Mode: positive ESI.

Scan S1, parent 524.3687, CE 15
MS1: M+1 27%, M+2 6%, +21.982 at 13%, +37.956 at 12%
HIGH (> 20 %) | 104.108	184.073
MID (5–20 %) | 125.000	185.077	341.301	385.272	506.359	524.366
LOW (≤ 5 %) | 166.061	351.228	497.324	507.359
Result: lysophosphatidylcholine; LPC 18:0; C26H54NO7P; [M+H]+. Retention time: 229 s.
Fragment ions: 104.108 = C5H14NO+; 125.000 = C2H6O4P+; 184.073 = C5H15NO4P+; 385.272 = C18H42O6P+; 506.359 = C26H53NO6P+; 524.366 = precursor

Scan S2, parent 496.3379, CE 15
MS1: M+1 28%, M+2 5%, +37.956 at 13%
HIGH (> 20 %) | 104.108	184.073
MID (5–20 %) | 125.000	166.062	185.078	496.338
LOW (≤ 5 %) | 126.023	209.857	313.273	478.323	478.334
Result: Fragments are those of a lysophosphatidylcholine. Mass fits LPC 16:0, C24H50NO7P, as [M+H]+. Retention time: 237 s.
Fragment ions: 104.108 = C5H14NO+; 125.000 = C2H6O4P+; 166.062 = C5H13NO3P+; 184.073 = C5H15NO4P+; 496.338 = precursor

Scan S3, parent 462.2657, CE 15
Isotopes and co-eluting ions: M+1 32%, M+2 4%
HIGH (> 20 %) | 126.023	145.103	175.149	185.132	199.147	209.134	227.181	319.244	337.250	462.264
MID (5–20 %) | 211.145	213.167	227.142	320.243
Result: Composition C26H40NO4S+; not identified further. Retention time: 241 s.
Fragment ions: 126.023 = C2H8NO3S+; 175.149 = C13H19+; 185.132 = C14H17+; 199.147 = C15H19+; 209.134 = C16H17+; 213.167 = C13H25S+; 227.142 = C16H19O+; 227.181 = C17H23+; 320.243 = C20H34NS+; 462.264 = precursor

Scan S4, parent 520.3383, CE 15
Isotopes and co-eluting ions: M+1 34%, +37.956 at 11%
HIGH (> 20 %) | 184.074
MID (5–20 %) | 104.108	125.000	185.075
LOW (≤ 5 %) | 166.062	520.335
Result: Level 3: LPC 18:2 | C26H50NO7P | [M+H]+. Retention time: 243 s.
Fragment ions: 104.108 = C5H14NO+; 125.000 = C2H6O4P+; 184.074 = C5H15NO4P+; 520.335 = precursor

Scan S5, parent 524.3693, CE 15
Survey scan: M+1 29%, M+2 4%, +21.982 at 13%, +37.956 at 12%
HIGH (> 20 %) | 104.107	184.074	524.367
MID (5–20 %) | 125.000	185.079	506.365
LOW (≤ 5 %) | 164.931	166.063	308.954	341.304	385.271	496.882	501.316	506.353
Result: Lipid: LPC 18:0 (C26H54NO7P, [M+H]+). Retention time: 245 s.
Fragment ions: 104.107 = C5H14NO+; 125.000 = C2H6O4P+; 184.074 = C5H15NO4P+; 341.304 = C21H41O3+; 385.271 = C18H42O6P+; 506.365 = C26H53NO6P+; 524.367 = precursor

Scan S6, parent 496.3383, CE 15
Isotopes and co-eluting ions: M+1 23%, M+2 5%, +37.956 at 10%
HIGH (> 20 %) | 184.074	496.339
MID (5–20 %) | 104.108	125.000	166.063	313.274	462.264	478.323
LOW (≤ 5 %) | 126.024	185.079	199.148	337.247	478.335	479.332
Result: LPC 16:0, C24H50NO7P, [M+H]+; lysophosphatidylcholine by its class-specific fragments. Retention time: 254 s.
Fragment ions: 104.108 = C5H14NO+; 125.000 = C2H6O4P+; 166.063 = C5H13NO3P+; 184.074 = C5H15NO4P+; 313.274 = C19H37O3+; 496.339 = precursor

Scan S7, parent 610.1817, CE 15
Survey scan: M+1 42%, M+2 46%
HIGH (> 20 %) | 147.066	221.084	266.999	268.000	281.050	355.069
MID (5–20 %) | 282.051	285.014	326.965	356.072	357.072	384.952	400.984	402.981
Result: No annotation. Retention time: 259 s.

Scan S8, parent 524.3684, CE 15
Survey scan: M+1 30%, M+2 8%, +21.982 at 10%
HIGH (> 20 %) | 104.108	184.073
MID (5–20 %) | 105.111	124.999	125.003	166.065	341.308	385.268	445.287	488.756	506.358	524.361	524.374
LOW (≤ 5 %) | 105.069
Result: Lipid: LPC 18:0 (C26H54NO7P, [M+H]+). Retention time: 264 s.
Fragment ions: 104.108 = C5H14NO+; 105.069 = C8H9+; 166.065 = C12H8N+; 184.073 = C5H15NO4P+; 506.358 = C26H53NO6P+; 524.374 = precursor

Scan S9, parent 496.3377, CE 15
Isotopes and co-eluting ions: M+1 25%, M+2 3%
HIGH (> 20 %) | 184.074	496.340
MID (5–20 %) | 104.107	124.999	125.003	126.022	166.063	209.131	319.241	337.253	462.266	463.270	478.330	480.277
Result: [M+H]+ of LPC 16:0, C24H50NO7P (rule-based lipid annotation). Retention time: 269 s.
Fragment ions: 104.107 = C5H14NO+; 166.063 = C5H13NO3P+; 184.074 = C5H15NO4P+; 209.131 = C9H22O3P+; 319.241 = C17H36O3P+; 337.253 = C17H38O4P+; 478.330 = C24H49NO6P+; 496.340 = precursor

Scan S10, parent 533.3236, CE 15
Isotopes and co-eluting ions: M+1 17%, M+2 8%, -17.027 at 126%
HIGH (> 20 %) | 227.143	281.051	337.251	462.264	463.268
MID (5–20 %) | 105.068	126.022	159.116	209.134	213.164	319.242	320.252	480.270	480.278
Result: [M+NH4]+ of C26H45NO7S: Taurocholic acid, CC(CCC(=O)NCCS(=O)(=O)O)C1CCC2C3C(O)CC4CC(O)CCC4(C)C3CC(O)C12C, or an isomer much like it. Retention time: 284 s.
Fragment ions: 126.022 = C2H8NO3S+; 159.116 = C12H15+; 209.134 = C16H17+; 213.164 = C16H21+; 227.143 = C16H19O+; 480.278 = C26H42NO5S+
Candidates for C26H45NO7S [M+NH4]+, with the chance of each: Taurocholic acid, CC(CCC(=O)NCCS(=O)(=O)O)C1CCC2C3C(O)CC4CC(O)CCC4(C)C3CC(O)C12C, p=44%; CC(CCC(=O)NCCS(=O)(=O)O)C1CCC2C3(O)CCC4CC(O)CCC4(C)C3CC(O)C12C, p=9%; CC(CCC(=O)NCCS(=O)(=O)O)C1CCC2(O)C3C(O)CC4CC(O)CCC4(C)C3CCC12C, p=5%; CC1CC(O)CC2CC(O)C3C(CC(O)C4(C)C(C(C)CCC(=O)NCCS(=O)(=O)O)CCC34)C12, p=5%; CC(CC(=O)NCCS(=O)(=O)O)CC1CCC2C3C(O)CC4CC(O)CCC4(C)C3CC(O)C12C, p=4%; none of these, p=33%

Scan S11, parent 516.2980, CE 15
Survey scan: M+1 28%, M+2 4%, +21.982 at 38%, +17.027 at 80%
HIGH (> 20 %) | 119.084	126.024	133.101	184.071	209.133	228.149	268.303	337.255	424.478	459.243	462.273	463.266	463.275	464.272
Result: Unassigned. Retention time: 284 s.

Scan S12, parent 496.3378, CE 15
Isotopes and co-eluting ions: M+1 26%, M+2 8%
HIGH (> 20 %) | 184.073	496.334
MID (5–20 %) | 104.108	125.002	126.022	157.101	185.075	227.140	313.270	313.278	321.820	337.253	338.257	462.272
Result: LPC 16:0, C24H50NO7P, [M+H]+; lysophosphatidylcholine by its class-specific fragments. Retention time: 288 s.
Fragment ions: 104.108 = C5H14NO+; 157.101 = C12H13+; 184.073 = C5H15NO4P+; 227.140 = C9H24O4P+; 313.278 = C22H35N+•; 337.253 = C17H38O4P+

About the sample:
MS platform: Waters SYNAPT G2-S
